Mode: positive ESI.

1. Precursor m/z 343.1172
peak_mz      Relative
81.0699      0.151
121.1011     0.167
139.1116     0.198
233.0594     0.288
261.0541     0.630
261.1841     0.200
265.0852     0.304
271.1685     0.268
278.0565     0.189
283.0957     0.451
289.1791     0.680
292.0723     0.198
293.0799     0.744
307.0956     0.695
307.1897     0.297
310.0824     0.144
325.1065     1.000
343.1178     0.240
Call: The ion is C19H19O6+. Estimated probability 1.00. tR 234 s.
Peak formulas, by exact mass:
  81.0699 C6H9+
  121.1011 C9H13+
  233.0594 C16H9O2+
  261.0541 C17H9O3+ (C2H10O3 lost)
  265.0852 C17H13O3+ (C2H6O3 lost)
  278.0565 C17H10O4+•
  283.0957 C17H15O4+ (C2H4O2 lost)
  292.0723 C18H12O4+•
  293.0799 C18H13O4+ (CH6O2 lost)
  307.0956 C19H15O4+ (2 H2O lost)
  310.0824 C18H14O5+•
  325.1065 C19H17O5+ (H2O lost)
  343.1178 precursor

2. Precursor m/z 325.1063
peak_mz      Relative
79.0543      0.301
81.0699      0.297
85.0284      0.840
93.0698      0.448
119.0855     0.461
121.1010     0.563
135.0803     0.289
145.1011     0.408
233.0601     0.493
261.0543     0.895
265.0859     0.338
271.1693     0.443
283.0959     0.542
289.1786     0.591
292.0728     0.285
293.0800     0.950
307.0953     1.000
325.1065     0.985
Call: Best ion formula, uncertain: C19H17O5+. Estimated probability 0.77. May be an in-source fragment of scan 1. tR 235 s.
Peak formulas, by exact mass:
  79.0543 C6H7+
  81.0699 C6H9+
  85.0284 C4H5O2+
  93.0698 C7H9+
  119.0855 C9H11+
  135.0803 C9H11O+
  145.1011 C11H13+
  233.0601 C16H9O2+ (C3H8O3 lost)
  261.0543 C17H9O3+ (C2H8O2 lost)
  265.0859 C17H13O3+ (C2H4O2 lost)
  283.0959 C17H15O4+ (C2H2O lost)
  292.0728 C18H12O4+•
  293.0800 C18H13O4+ (CH4O lost)
  307.0953 C19H15O4+ (H2O lost)
  325.1065 precursor

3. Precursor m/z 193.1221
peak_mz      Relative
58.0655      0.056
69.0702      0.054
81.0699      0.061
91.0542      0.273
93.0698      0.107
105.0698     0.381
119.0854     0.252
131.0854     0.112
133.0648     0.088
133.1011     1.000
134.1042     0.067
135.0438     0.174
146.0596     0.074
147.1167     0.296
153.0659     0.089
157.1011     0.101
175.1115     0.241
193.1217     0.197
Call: The ion is C12H17O2+. Estimated probability 1.00. tR 236 s.
Peak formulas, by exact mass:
  69.0702 C5H9+
  81.0699 C6H9+
  91.0542 C7H7+
  93.0698 C7H9+
  105.0698 C8H9+ (C4H8O2 lost)
  119.0854 C9H11+ (C3H6O2 lost)
  131.0854 C10H11+ (C2H6O2 lost)
  133.0648 C9H9O+ (C3H8O lost)
  133.1011 C10H13+ (C2H4O2 lost)
  135.0438 C8H7O2+ (C4H10 lost)
  147.1167 C11H15+ (CH2O2 lost)
  157.1011 C12H13+ (2 H2O lost)
  175.1115 C12H15O+ (H2O lost)
  193.1217 precursor

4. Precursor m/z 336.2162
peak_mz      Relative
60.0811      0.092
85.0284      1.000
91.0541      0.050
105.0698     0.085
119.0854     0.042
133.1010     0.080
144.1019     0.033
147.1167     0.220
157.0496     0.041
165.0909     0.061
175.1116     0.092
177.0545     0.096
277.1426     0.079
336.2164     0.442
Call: The ion is C19H30NO4+. Class: Fatty Acyls. Estimated probability 1.00. tR 236 s.
Peak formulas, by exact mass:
  60.0811 C3H10N+
  85.0284 C4H5O2+
  91.0541 C7H7+
  105.0698 C8H9+
  119.0854 C9H11+
  133.1010 C10H13+
  147.1167 C11H15+
  157.0496 C7H9O4+
  165.0909 C10H13O2+
  175.1116 C12H15O+
  177.0545 C10H9O3+
  277.1426 C16H21O4+ (C3H9N lost)
  336.2164 precursor

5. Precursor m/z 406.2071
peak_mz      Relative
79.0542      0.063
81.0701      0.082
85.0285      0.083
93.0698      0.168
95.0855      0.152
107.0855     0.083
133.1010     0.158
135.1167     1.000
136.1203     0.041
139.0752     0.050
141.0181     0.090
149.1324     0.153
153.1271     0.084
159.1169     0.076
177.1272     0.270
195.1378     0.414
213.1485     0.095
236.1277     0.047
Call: Level 3: related to the [M+NH4]+ ion of 2-[2-[(Z)-pent-2-enyl]-3-[3,4,5-trihydroxy-6-(hydroxymethyl)oxan-2-yl]oxycyclopentyl]acetic acid, CCC=CCC1C(CC(=O)O)CCC1OC1OC(CO)C(O)C(O)C1O, with +O -H2 (+13.9793 Da). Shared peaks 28, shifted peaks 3. Formula C18H28O9, [M+NH4]+. Suggests CH2 oxidized to a carbonyl. The link is tentative. tR 237 s.
Peak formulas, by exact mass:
  79.0542 C6H7+
  81.0701 C6H9+
  85.0285 C4H5O2+
  93.0698 C7H9+
  95.0855 C7H11+
  107.0855 C8H11+
  133.1010 C10H13+
  135.1167 C10H15+
  139.0752 C8H11O2+
  141.0181 C6H5O4+
  149.1324 C11H17+
  153.1271 C10H17O+
  159.1169 C12H15+
  177.1272 C12H17O+
  195.1378 C12H19O2+

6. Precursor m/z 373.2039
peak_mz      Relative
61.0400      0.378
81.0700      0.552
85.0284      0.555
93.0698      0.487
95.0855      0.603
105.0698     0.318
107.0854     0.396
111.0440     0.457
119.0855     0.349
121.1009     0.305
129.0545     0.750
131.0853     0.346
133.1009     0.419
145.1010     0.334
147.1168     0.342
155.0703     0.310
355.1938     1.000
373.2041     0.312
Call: Level 4: C19H33O5S+. tR 237 s.
Peak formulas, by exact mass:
  81.0700 C6H9+
  85.0284 C4H5O2+
  93.0698 C7H9+
  95.0855 C7H11+
  105.0698 C8H9+
  107.0854 C8H11+
  111.0440 C6H7O2+
  119.0855 C9H11+
  121.1009 C9H13+
  129.0545 C6H9O3+
  131.0853 C10H11+
  133.1009 C10H13+
  145.1010 C11H13+
  147.1168 C11H15+
  155.0703 C8H11O3+
  355.1938 C19H31O4S+ (H2O lost)
  373.2041 precursor

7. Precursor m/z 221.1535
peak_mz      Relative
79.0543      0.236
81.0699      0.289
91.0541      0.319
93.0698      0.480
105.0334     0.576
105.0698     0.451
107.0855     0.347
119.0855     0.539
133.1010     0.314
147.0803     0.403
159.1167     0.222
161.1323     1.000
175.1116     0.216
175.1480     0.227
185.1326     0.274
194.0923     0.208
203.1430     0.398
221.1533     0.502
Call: The ion is C14H21O2+. Estimated probability 1.00. tR 237 s.
Peak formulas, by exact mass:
  79.0543 C6H7+
  81.0699 C6H9+
  91.0541 C7H7+
  93.0698 C7H9+
  105.0334 C7H5O+
  105.0698 C8H9+
  107.0855 C8H11+
  119.0855 C9H11+
  133.1010 C10H13+ (C4H8O2 lost)
  147.0803 C10H11O+ (C4H10O lost)
  159.1167 C12H15+ (C2H6O2 lost)
  161.1323 C12H17+ (C2H4O2 lost)
  175.1116 C12H15O+ (C2H6O lost)
  175.1480 C13H19+ (CH2O2 lost)
  185.1326 C14H17+ (2 H2O lost)
  203.1430 C14H19O+ (H2O lost)
  221.1533 precursor

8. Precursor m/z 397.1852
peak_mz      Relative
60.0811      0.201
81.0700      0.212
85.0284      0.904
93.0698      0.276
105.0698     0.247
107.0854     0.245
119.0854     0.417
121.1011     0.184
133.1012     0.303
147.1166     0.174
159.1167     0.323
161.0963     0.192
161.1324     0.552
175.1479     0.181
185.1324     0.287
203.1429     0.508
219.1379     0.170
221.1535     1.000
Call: Ion C20H29O8+, likely [M+H]+ of C20H28O8; structure open. Class: Organooxygen compounds. Estimated probability 0.93. tR 237 s.
Peak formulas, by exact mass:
  81.0700 C6H9+
  85.0284 C4H5O2+
  93.0698 C7H9+
  105.0698 C8H9+
  107.0854 C8H11+
  119.0854 C9H11+
  121.1011 C9H13+
  133.1012 C10H13+
  147.1166 C11H15+
  159.1167 C12H15+
  161.0963 C11H13O+
  161.1324 C12H17+
  175.1479 C13H19+
  185.1324 C14H17+
  203.1429 C14H19O+
  219.1379 C14H19O2+
  221.1535 C14H21O2+

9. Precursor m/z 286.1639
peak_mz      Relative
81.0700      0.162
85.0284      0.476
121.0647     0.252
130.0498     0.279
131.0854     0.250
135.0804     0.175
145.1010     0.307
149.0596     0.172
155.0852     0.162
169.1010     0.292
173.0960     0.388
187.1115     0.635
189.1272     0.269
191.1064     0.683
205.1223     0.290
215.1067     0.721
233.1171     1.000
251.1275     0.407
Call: The ion is C14H24NO5+. Estimated probability 0.96. tR 238 s.
Peak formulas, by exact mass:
  81.0700 C6H9+
  85.0284 C4H5O2+
  121.0647 C8H9O+
  131.0854 C10H11+
  135.0804 C9H11O+
  145.1010 C11H13+
  149.0596 C9H9O2+
  155.0852 C12H11+
  169.1010 C13H13+
  173.0960 C12H13O+
  187.1115 C13H15O+ (CH9NO4 lost)
  189.1272 C13H17O+ (CH7NO4 lost)
  191.1064 C12H15O2+ (C2H9NO3 lost)
  205.1223 C13H17O2+ (CH7NO3 lost)
  215.1067 C14H15O2+ (H9NO3 lost)
  233.1171 C14H17O3+ (2 H2O + NH3 lost)
  251.1275 C14H19O4+ (H2O + NH3 lost)

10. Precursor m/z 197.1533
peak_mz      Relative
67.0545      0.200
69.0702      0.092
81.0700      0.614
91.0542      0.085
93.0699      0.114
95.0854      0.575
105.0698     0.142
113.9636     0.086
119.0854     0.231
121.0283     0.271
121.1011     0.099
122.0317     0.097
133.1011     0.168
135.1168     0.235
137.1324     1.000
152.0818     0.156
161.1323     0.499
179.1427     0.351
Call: The ion is C12H21O2+. Estimated probability 1.00. tR 239 s.
Peak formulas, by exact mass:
  67.0545 C5H7+
  69.0702 C5H9+
  81.0700 C6H9+
  91.0542 C7H7+
  93.0699 C7H9+
  95.0854 C7H11+
  105.0698 C8H9+ (C4H12O2 lost)
  119.0854 C9H11+ (C3H10O2 lost)
  121.1011 C9H13+ (C3H8O2 lost)
  133.1011 C10H13+ (C2H8O2 lost)
  135.1168 C10H15+ (C2H6O2 lost)
  137.1324 C10H17+ (C2H4O2 lost)
  161.1323 C12H17+ (2 H2O lost)
  179.1427 C12H19O+ (H2O lost)

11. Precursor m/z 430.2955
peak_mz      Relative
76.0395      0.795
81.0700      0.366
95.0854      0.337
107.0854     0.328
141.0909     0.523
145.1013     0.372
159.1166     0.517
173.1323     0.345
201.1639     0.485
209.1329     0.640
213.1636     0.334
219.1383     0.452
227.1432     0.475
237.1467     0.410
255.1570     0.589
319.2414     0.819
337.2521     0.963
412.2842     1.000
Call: The ion is C26H40NO4+. Class: Steroids and steroid derivatives. Estimated probability 1.00. tR 239 s.
Peak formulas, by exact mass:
  76.0395 C2H6NO2+
  81.0700 C6H9+
  95.0854 C7H11+
  107.0854 C8H11+
  141.0909 C8H13O2+
  145.1013 C11H13+
  159.1166 C12H15+
  173.1323 C13H17+
  201.1639 C15H21+
  209.1329 C16H17+
  213.1636 C16H21+
  219.1383 C14H19O2+
  227.1432 C16H19O+
  319.2414 C24H31+
  337.2521 C24H33O+ (C2H7NO3 lost)
  412.2842 C26H38NO3+ (H2O lost)

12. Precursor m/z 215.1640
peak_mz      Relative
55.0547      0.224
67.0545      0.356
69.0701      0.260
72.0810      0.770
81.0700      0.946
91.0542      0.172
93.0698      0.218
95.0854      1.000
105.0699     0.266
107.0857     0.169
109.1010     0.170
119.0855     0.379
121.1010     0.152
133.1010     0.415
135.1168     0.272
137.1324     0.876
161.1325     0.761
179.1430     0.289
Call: Ion C12H23O3+, likely [M+H]+ of C12H22O3; structure open. Estimated probability 0.91. tR 239 s.
Peak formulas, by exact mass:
  55.0547 C4H7+
  67.0545 C5H7+
  69.0701 C5H9+
  81.0700 C6H9+
  91.0542 C7H7+
  93.0698 C7H9+
  95.0854 C7H11+
  105.0699 C8H9+
  107.0857 C8H11+
  109.1010 C8H13+
  119.0855 C9H11+ (C3H12O3 lost)
  121.1010 C9H13+ (C3H10O3 lost)
  133.1010 C10H13+ (C2H10O3 lost)
  135.1168 C10H15+ (C2H8O3 lost)
  137.1324 C10H17+ (C2H6O3 lost)
  161.1325 C12H17+ (3 H2O lost)
  179.1430 C12H19O+ (2 H2O lost)

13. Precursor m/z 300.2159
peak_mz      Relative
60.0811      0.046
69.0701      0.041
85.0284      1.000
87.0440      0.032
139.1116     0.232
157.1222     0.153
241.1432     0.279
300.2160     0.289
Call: acylcarnitine; CAR 9:1; C16H29NO4; [M+H]+. The chain is known only by its carbons and double bonds. tR 239 s.
Peak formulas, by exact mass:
  60.0811 C3H10N+
  69.0701 C5H9+
  85.0284 C4H5O2+
  139.1116 C9H15O+
  157.1222 C9H17O2+
  241.1432 C13H21O4+ (C3H9N lost)
  300.2160 precursor

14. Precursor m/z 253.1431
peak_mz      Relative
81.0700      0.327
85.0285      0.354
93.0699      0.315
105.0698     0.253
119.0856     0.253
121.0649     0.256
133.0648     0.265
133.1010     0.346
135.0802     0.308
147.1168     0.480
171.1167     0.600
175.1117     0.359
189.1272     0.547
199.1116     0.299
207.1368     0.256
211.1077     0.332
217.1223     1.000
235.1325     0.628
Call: The ion is C14H21O4+. Estimated probability 1.00. tR 239 s.
Peak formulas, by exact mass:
  81.0700 C6H9+
  85.0285 C4H5O2+
  93.0699 C7H9+
  105.0698 C8H9+
  119.0856 C9H11+
  121.0649 C8H9O+
  133.0648 C9H9O+
  133.1010 C10H13+
  135.0802 C9H11O+
  147.1168 C11H15+
  171.1167 C13H15+ (CH6O4 lost)
  175.1117 C12H15O+ (C2H6O3 lost)
  189.1272 C13H17O+ (CH2O2 + H2O lost)
  199.1116 C14H15O+ (3 H2O lost)
  217.1223 C14H17O2+ (2 H2O lost)
  235.1325 C14H19O3+ (H2O lost)

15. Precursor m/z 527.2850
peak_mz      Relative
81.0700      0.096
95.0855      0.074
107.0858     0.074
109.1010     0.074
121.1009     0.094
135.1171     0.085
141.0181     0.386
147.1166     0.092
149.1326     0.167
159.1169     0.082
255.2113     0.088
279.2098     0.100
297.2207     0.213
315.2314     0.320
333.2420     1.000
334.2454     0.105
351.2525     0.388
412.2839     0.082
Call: Ion C27H43O10+, likely [M+H]+ of C27H42O10; structure open. Class: Steroids and steroid derivatives. Estimated probability 0.94. tR 240 s.
Possible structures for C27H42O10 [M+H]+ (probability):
  8% CC12CC(=O)C3C(CCC4CC(OC5OC(C(=O)O)C(O)C(O)C5O)CCC43C)C1CCC2C(O)CO
  4% CC12CCC(O)CC1CCC1C2CCC2(C)C1CCC2(O)C(=O)COC1OC(C(=O)O)C(O)C(O)C1O
  88% other
Peak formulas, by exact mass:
  81.0700 C6H9+
  95.0855 C7H11+
  107.0858 C8H11+
  109.1010 C8H13+
  121.1009 C9H13+
  135.1171 C10H15+
  141.0181 C6H5O4+
  147.1166 C11H15+
  149.1326 C11H17+
  159.1169 C12H15+
  255.2113 C19H27+
  279.2098 C21H27+
  297.2207 C21H29O+
  315.2314 C21H31O2+
  333.2420 C21H33O3+
  351.2525 C21H35O4+

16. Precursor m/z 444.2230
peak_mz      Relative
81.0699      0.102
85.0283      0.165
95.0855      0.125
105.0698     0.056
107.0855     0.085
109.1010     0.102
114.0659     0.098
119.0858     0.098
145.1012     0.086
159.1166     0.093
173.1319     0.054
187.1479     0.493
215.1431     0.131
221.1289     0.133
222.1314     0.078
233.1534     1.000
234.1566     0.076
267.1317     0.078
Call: Ion C21H34NO9+, likely [M+NH4]+ of C21H30O9; structure open. Estimated probability 0.95. tR 240 s.
Peak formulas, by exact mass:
  81.0699 C6H9+
  85.0283 C4H5O2+
  95.0855 C7H11+
  105.0698 C8H9+
  107.0855 C8H11+
  109.1010 C8H13+
  119.0858 C9H11+
  145.1012 C11H13+
  159.1166 C12H15+
  173.1319 C13H17+
  187.1479 C14H19+
  215.1431 C15H19O+
  233.1534 C15H21O2+

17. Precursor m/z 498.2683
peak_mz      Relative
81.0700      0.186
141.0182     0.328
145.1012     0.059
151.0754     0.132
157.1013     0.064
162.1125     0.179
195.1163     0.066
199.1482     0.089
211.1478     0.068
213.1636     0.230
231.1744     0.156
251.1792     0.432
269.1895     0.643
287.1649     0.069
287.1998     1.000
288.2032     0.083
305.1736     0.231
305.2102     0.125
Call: Ion C25H40NO9+, likely [M+NH4]+ of C25H36O9; structure open. Class: Steroids and steroid derivatives. Estimated probability 0.93. tR 240 s.
Possible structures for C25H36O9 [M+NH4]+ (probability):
  10% 11-Oxo-androsterone glucuronide, CC12CC(=O)C3C(CCC4CC(OC5OC(C(=O)O)C(O)C(O)C5O)CCC43C)C1CCC2=O
  90% other
Peak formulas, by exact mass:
  81.0700 C6H9+
  141.0182 C6H5O4+
  145.1012 C11H13+
  151.0754 C9H11O2+
  157.1013 C12H13+
  162.1125 C7H16NO3+
  195.1163 C15H15+
  199.1482 C15H19+
  211.1478 C16H19+
  213.1636 C16H21+
  231.1744 C16H23O+
  251.1792 C19H23+
  269.1895 C19H25O+
  287.1649 C18H23O3+
  287.1998 C19H27O2+
  305.1736 C18H25O4+
  305.2102 C19H29O3+

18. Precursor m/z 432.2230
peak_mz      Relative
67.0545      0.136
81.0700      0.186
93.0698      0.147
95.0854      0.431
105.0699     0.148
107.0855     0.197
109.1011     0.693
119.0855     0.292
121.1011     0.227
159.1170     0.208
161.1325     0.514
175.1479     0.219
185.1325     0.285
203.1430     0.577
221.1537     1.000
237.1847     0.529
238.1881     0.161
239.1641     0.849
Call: The ion is C20H34NO9+. Estimated probability 0.98. tR 241 s.
Peak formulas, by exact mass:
  67.0545 C5H7+
  81.0700 C6H9+
  93.0698 C7H9+
  95.0854 C7H11+
  105.0699 C8H9+
  107.0855 C8H11+
  109.1011 C8H13+
  119.0855 C9H11+
  121.1011 C9H13+
  159.1170 C12H15+
  161.1325 C12H17+
  175.1479 C13H19+
  185.1325 C14H17+
  203.1430 C14H19O+
  221.1537 C14H21O2+
  237.1847 C15H25O2+
  239.1641 C14H23O3+

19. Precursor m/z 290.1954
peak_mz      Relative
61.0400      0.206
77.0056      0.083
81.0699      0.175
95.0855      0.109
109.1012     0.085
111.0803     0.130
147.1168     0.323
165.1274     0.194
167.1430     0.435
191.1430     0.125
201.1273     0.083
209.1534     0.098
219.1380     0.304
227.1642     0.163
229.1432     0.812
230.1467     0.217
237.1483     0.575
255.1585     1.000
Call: Ion C14H28NO5+, likely [M+NH4]+ of C14H24O5; structure open. Estimated probability 0.98. tR 241 s.
Peak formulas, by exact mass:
  81.0699 C6H9+
  95.0855 C7H11+
  109.1012 C8H13+
  111.0803 C7H11O+
  147.1168 C11H15+
  165.1274 C11H17O+
  167.1430 C11H19O+
  191.1430 C13H19O+ (CH9NO4 lost)
  201.1273 C14H17O+ (H11NO4 lost)
  209.1534 C13H21O2+ (CH7NO3 lost)
  219.1380 C14H19O2+ (H9NO3 lost)
  227.1642 C13H23O3+ (CH5NO2 lost)
  229.1432 C12H21O4+ (C2H7NO lost)
  237.1483 C14H21O3+ (2 H2O + NH3 lost)
  255.1585 C14H23O4+ (H2O + NH3 lost)

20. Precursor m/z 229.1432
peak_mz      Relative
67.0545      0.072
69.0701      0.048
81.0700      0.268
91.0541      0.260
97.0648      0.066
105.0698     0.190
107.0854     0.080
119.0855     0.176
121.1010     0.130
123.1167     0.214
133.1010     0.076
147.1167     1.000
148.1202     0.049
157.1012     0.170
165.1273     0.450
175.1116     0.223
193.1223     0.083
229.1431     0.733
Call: Lipid FA 12:2;O2 (C12H20O4, [M+H]+), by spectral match. (fatty acid) Possibly an in-source product of scan 19. tR 241 s.
Peak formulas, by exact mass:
  67.0545 C5H7+
  69.0701 C5H9+
  81.0700 C6H9+
  91.0541 C7H7+
  97.0648 C6H9O+
  105.0698 C8H9+
  107.0854 C8H11+
  119.0855 C9H11+
  121.1010 C9H13+
  123.1167 C9H15+
  133.1010 C10H13+ (C2H8O4 lost)
  147.1167 C11H15+ (CH6O4 lost)
  157.1012 C12H13+ (H8O4 lost)
  165.1273 C11H17O+ (CH2O2 + H2O lost)
  175.1116 C12H15O+ (3 H2O lost)
  193.1223 C12H17O2+ (2 H2O lost)
  229.1431 precursor

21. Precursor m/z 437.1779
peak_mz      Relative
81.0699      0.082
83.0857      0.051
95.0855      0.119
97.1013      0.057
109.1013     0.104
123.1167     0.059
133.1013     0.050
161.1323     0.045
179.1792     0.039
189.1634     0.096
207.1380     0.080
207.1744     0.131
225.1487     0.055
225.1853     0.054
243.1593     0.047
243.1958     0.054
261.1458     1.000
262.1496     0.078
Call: Ion C20H30NaO9+, likely [M+Na]+ of C20H30O9; structure open. Estimated probability 0.98. tR 242 s.
Peak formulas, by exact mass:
  81.0699 C6H9+
  83.0857 C6H11+
  95.0855 C7H11+
  97.1013 C7H13+
  109.1013 C8H13+
  123.1167 C9H15+
  133.1013 C10H13+
  161.1323 C12H17+
  189.1634 C14H21+
  207.1380 C13H19O2+
  207.1744 C14H23O+
  225.1487 C13H21O3+
  225.1853 C14H25O2+
  243.1593 C13H23O4+
  243.1958 C14H27O3+
  261.1458 C14H22NaO3+

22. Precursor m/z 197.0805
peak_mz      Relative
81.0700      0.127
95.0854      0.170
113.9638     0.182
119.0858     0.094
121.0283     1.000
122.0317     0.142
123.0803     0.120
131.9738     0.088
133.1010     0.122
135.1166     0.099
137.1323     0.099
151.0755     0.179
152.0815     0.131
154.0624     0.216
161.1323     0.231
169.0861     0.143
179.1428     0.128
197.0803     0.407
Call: Ion C10H13O4+, likely [M+H]+ of C10H12O4; structure open. Estimated probability 0.91. tR 243 s.
Peak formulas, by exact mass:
  81.0700 C6H9+
  95.0854 C7H11+
  119.0858 C9H11+ (CH2O4 lost)
  121.0283 C7H5O2+ (C3H8O2 lost)
  123.0803 C8H11O+ (C2H2O3 lost)
  151.0755 C9H11O2+ (CH2O2 lost)
  154.0624 C8H10O3+•
  169.0861 C9H13O3+ (CO lost)
  197.0803 precursor

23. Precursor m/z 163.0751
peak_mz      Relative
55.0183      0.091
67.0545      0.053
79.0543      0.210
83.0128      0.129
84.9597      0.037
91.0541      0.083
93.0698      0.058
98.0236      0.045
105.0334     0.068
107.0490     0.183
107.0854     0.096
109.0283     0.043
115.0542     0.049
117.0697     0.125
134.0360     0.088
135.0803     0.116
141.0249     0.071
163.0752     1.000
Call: The ion is C10H11O2+. Estimated probability 1.00. tR 243 s.
Peak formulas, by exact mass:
  55.0183 C3H3O+
  67.0545 C5H7+ (C5H4O2 lost)
  79.0543 C6H7+ (C4H4O2 lost)
  83.0128 C4H3O2+ (C6H8 lost)
  91.0541 C7H7+ (C3H4O2 lost)
  93.0698 C7H9+ (C3H2O2 lost)
  105.0334 C7H5O+ (C3H6O lost)
  107.0490 C7H7O+ (C3H4O lost)
  107.0854 C8H11+ (C2O2 lost)
  109.0283 C6H5O2+ (C4H6 lost)
  115.0542 C9H7+ (CH4O2 lost)
  117.0697 C9H9+ (CH2O2 lost)
  134.0360 C8H6O2+•
  135.0803 C9H11O+ (CO lost)
  163.0752 precursor

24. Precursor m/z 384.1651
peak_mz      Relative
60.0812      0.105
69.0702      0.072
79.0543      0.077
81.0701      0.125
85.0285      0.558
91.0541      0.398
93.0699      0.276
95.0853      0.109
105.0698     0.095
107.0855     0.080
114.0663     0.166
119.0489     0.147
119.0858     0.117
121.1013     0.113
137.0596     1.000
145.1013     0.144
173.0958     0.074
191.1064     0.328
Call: Ion C18H26NO8+, likely [M+NH4]+ of C18H22O8; structure open. Estimated probability 0.92. tR 244 s.
Peak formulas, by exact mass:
  69.0702 C5H9+
  79.0543 C6H7+
  81.0701 C6H9+
  85.0285 C4H5O2+
  91.0541 C7H7+
  93.0699 C7H9+
  95.0853 C7H11+
  105.0698 C8H9+
  107.0855 C8H11+
  119.0489 C8H7O+
  119.0858 C9H11+
  121.1013 C9H13+
  137.0596 C8H9O2+
  145.1013 C11H13+
  173.0958 C12H13O+
  191.1064 C12H15O2+

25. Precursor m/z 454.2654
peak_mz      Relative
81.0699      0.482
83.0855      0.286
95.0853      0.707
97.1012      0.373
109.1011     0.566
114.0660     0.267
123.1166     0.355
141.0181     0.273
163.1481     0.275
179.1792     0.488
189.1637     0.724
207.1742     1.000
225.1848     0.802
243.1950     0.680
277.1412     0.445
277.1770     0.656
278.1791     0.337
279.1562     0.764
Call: The ion is C20H40NO10+. Class: Fatty Acyls. Estimated probability 0.99. tR 244 s.
Peak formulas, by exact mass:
  81.0699 C6H9+
  83.0855 C6H11+
  95.0853 C7H11+
  97.1012 C7H13+
  109.1011 C8H13+
  123.1166 C9H15+
  141.0181 C6H5O4+
  163.1481 C12H19+
  179.1792 C13H23+
  189.1637 C14H21+
  207.1742 C14H23O+
  225.1848 C14H25O2+
  243.1950 C14H27O3+

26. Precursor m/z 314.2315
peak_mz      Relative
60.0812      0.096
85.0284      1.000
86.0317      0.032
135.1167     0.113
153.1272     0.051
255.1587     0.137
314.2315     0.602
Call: CAR 10:1, C17H32NO4, [M]+ (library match). The chain is known only by its carbons and double bonds. Belongs to acylcarnitine. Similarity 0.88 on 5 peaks. tR 244 s.
Peak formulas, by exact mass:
  60.0812 C3H10N+
  85.0284 C4H5O2+
  135.1167 C10H15+
  153.1272 C10H17O+
  255.1587 C14H23O4+ (C3H9N lost)
  314.2315 precursor

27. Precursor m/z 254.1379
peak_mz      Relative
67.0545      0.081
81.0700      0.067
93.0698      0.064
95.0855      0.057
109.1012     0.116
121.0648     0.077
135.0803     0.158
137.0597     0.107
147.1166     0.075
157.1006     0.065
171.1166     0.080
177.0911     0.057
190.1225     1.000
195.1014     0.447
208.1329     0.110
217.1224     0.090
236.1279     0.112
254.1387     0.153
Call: Ion C13H20NO4+, likely [M+H]+ of C13H19NO4; structure open. Estimated probability 0.97. tR 244 s.
Peak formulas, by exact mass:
  67.0545 C5H7+
  81.0700 C6H9+
  93.0698 C7H9+
  95.0855 C7H11+
  109.1012 C8H13+
  121.0648 C8H9O+
  135.0803 C9H11O+
  137.0597 C8H9O2+
  147.1166 C11H15+
  157.1006 C12H13+ (CH7NO4 lost)
  177.0911 C11H13O2+ (C2H7NO2 lost)
  190.1225 C12H16NO+ (CH2O2 + H2O lost)
  195.1014 C11H15O3+ (C2H5NO lost)
  208.1329 C12H18NO2+ (CH2O2 lost)
  236.1279 C13H18NO3+ (H2O lost)
  254.1387 precursor

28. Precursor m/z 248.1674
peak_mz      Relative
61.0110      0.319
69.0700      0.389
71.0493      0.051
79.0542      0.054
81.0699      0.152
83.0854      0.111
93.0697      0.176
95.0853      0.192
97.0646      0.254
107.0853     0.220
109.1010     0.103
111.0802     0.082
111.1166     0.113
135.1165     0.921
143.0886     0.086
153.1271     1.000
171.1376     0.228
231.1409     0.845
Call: The ion is C12H26NO2S+. Estimated probability 0.98. tR 245 s.
Peak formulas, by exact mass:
  61.0110 C2H5S+
  69.0700 C5H9+
  71.0493 C4H7O+
  79.0542 C6H7+
  81.0699 C6H9+
  83.0854 C6H11+
  93.0697 C7H9+
  95.0853 C7H11+
  97.0646 C6H9O+
  107.0853 C8H11+
  109.1010 C8H13+
  111.0802 C7H11O+
  111.1166 C8H15+
  135.1165 C10H15+
  143.0886 C8H15S+
  153.1271 C10H17O+ (C2H9NOS lost)
  171.1376 C10H19O2+ (C2H7NS lost)
  231.1409 C12H23O2S+ (NH3 lost)

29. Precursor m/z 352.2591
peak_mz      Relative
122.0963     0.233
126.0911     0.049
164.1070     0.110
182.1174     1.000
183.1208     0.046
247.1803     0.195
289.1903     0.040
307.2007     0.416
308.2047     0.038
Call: Best ion formula, uncertain: C19H34N3O3+. Estimated probability 0.82. tR 246 s.
Peak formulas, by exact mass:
  122.0963 C8H12N+
  126.0911 C7H12NO+
  164.1070 C10H14NO+
  182.1174 C10H16NO2+
  247.1803 C15H23N2O+
  289.1903 C17H25N2O2+ (C2H9NO lost)
  307.2007 C17H27N2O3+ (C2H7N lost)

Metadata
Sample origin: Homo sapiens
Instrument: Q Exactive
Study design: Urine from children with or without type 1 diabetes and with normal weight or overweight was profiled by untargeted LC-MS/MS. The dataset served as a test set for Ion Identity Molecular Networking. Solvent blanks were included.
Sample metadata: material: urine; method: C18 RP-UHPLC, positive mode, Q Exactive; clinical group: type 1 diabetes, overweight
Title: IIN - Seed Urine Data
Keywords: Urine, Diabetes, Human
